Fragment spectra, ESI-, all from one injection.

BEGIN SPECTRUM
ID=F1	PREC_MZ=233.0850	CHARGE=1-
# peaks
[78.9591,223]
[79.9575,84]
[96.9601,999] [HO4S-]
[96.9694,174]
[233.0854,955] [C10H17O4S- precursor]
END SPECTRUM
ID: Ion C10H17O4S-, likely [M-H]- of C10H18O4S; structure open. It comes off at 447 s. Energy setting: 60.

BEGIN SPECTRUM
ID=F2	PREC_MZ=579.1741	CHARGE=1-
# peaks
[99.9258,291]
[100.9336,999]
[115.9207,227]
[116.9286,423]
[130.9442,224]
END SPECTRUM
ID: Not annotated. It comes off at 447 s. Energy setting: 60.

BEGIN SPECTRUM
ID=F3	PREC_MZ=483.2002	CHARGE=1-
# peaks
[59.0139,359] [C2H3O2-]
[71.0141,328] [C3H3O2-]
[84.9479,233]
[109.0296,434] [C6H5O2-]
[315.1801,514]
[447.2248,999] [C21H35O10- (HCl lost)]
END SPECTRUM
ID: Ion C21H36ClO10-, likely [M+Cl]- of C21H36O10; structure open. Class: Prenol lipids. Another ion of the same compound would help confirm this. It comes off at 447 s. Energy setting: 60.

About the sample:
Instrument: Thermo Q Exactive Orbitrap
This injection: method: negative mode; run type: pooled QC; chromatography: Reversed phase; ACQUITY UPLC BEH C18 (100 x 2.1mm,1.7um); material: Plant
Project: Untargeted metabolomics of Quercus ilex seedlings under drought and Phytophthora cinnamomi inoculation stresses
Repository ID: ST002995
